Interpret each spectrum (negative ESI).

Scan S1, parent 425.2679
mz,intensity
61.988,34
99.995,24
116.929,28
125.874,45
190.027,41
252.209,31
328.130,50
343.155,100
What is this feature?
No annotation. Collision energy 27.5.

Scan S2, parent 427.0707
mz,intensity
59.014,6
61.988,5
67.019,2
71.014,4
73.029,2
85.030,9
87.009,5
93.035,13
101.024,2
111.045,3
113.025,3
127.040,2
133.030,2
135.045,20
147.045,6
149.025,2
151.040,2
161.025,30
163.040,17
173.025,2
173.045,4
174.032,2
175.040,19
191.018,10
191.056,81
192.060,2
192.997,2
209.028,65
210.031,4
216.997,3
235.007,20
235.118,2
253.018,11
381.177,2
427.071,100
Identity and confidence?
Ion formula C18H19O10S-; adduct and structure open. Likely class: Organooxygen compounds. Collision energy 27.5.
Peaks: 59.014 = C2H3O2-; 71.014 = C3H3O2-; 85.030 = C4H5O2-; 87.009 = C3H3O3-; 93.035 = C6H5O-; 135.045 = C8H7O2-; 147.045 = C9H7O2-; 161.025 = C9H5O3-; 163.040 = C9H7O3-; 173.045 = C7H9O5-; 175.040 = C10H7O3-; 191.018 = C10H7O2S-; 191.056 = C7H11O6-; 209.028 = C10H9O3S-; 235.007 = C11H7O4S- (loss of C7H12O6); 253.018 = C11H9O5S- (loss of C7H10O5); 427.071 = C18H19O10S- (precursor)

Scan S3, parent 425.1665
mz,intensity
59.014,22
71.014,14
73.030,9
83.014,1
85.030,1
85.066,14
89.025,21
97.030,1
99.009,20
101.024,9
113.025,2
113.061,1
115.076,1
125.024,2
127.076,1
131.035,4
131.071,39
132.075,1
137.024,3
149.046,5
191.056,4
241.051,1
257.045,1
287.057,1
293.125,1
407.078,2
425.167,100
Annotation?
Ion formula C17H29O12-; adduct and structure open. Collision energy 27.5.
Peaks: 59.014 = C2H3O2-; 71.014 = C3H3O2-; 73.030 = C3H5O2-; 85.066 = C5H9O-; 89.025 = C3H5O3-; 99.009 = C4H3O3-; 101.024 = C4H5O3-; 113.025 = C5H5O3-; 125.024 = C6H5O3-; 131.035 = C5H7O4-; 131.071 = C6H11O3-; 137.024 = C7H5O3-; 149.046 = C5H9O5-; 191.056 = C7H11O6-; 425.167 = C17H29O12- (precursor)

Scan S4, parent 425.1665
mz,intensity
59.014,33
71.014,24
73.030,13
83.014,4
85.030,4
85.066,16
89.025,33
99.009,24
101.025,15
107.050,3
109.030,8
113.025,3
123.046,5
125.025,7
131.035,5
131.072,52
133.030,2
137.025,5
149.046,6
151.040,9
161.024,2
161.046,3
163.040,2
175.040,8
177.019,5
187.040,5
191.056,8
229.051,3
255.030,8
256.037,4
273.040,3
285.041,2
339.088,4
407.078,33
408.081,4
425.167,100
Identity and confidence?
Precursor ion composition C17H29O12-; no structure assigned. Collision energy 27.5.
Peaks: 59.014 = C2H3O2-; 71.014 = C3H3O2-; 73.030 = C3H5O2-; 83.014 = C4H3O2-; 85.030 = C4H5O2-; 85.066 = C5H9O-; 89.025 = C3H5O3-; 99.009 = C4H3O3-; 101.025 = C4H5O3-; 107.050 = C7H7O-; 109.030 = C6H5O2-; 113.025 = C5H5O3-; 123.046 = C7H7O2-; 125.025 = C6H5O3-; 131.035 = C5H7O4-; 131.072 = C6H11O3-; 133.030 = C8H5O2-; 137.025 = C7H5O3-; 149.046 = C5H9O5-; 151.040 = C8H7O3-; 161.024 = C9H5O3-; 161.046 = C6H9O5-; 163.040 = C9H7O3-; 175.040 = C10H7O3-; 177.019 = C9H5O4-; 187.040 = C11H7O3-; 191.056 = C7H11O6-; 229.051 = C13H9O4- (loss of C4H20O8); 425.167 = C17H29O12- (precursor)

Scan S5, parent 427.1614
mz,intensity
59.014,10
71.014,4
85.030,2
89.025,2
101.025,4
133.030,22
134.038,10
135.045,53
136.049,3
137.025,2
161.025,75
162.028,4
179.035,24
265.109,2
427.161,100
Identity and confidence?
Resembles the [M-H]- spectrum of 2-Propenoic acid, 3-(4-hydroxyphenyl)-, 3-(beta-D-glucopyranosyloxy)-1-methylbutyl ester, (2E)- (CC(CC(C)OC1OC(CO)C(O)C(O)C1O)OC(=O)C=Cc1ccc(O)cc1, m/z 411.1661); the precursor differs by +O. 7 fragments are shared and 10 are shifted. Ion C20H27O10-, neutral C20H28O10. Probably an extra oxygen (hydroxylated or oxidized form); the site is not known. Collision energy 27.5.
Peaks: 59.014 = C2H3O2-; 71.014 = C3H3O2-; 85.030 = C4H5O2-; 89.025 = C3H5O3-; 101.025 = C4H5O3-; 133.030 = C8H5O2-; 134.038 = C8H6O2-•; 135.045 = C8H7O2-; 137.025 = C7H5O3-; 161.025 = C9H5O3-; 179.035 = C9H7O4-; 265.109 = C14H17O5- (loss of C6H10O5); 427.161 = C20H27O10- (precursor)

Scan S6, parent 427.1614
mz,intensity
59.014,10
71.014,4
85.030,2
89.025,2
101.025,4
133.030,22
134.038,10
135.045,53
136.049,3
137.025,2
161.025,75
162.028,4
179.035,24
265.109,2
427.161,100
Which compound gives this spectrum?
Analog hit: 2-Propenoic acid, 3-(4-hydroxyphenyl)-, 3-(beta-D-glucopyranosyloxy)-1-methylbutyl ester, (2E)- | CC(CC(C)OC1OC(CO)C(O)C(O)C1O)OC(=O)C=Cc1ccc(O)cc1 | [M-H]- | delta +15.9949 | +O. 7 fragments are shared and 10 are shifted. Formula C20H28O10, [M-H]-. Likely change: an extra oxygen (hydroxylated or oxidized form). Collision energy 27.5.
Peaks: 59.014 = C2H3O2-; 71.014 = C3H3O2-; 85.030 = C4H5O2-; 89.025 = C3H5O3-; 101.025 = C4H5O3-; 133.030 = C8H5O2-; 134.038 = C8H6O2-•; 135.045 = C8H7O2-; 137.025 = C7H5O3-; 161.025 = C9H5O3-; 179.035 = C9H7O4-; 265.109 = C14H17O5- (loss of C6H10O5); 427.161 = C20H27O10- (precursor)

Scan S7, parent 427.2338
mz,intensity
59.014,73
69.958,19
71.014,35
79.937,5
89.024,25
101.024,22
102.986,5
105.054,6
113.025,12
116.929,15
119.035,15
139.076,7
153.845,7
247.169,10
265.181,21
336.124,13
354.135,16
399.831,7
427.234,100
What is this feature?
Likely formula C22H36O8 ([M-H]-, ion C22H35O8-). Collision energy 27.5.
Peaks: 59.014 = C2H3O2-; 71.014 = C3H3O2-; 89.024 = C3H5O3-; 101.024 = C4H5O3-; 113.025 = C5H5O3-; 119.035 = C4H7O4-; 139.076 = C8H11O2-; 265.181 = C16H25O3- (loss of C6H10O5); 427.234 = C22H35O8- (precursor)

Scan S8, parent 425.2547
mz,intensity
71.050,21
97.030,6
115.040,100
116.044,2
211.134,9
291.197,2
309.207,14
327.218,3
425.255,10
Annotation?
Likely formula C23H38O7 ([M-H]-, ion C23H37O7-). Collision energy 27.5.
Peaks: 71.050 = C4H7O-; 97.030 = C5H5O2-; 115.040 = C5H7O3-; 211.134 = C12H19O3-; 309.207 = C18H29O4- (loss of C5H8O3); 425.255 = C23H37O7- (precursor)

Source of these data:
Source given for the study: Clematis chinensis
Instrument: Q Exactive
Project: Reference metabolome of Clematis chinensis, several tissues, redundant spectra removed
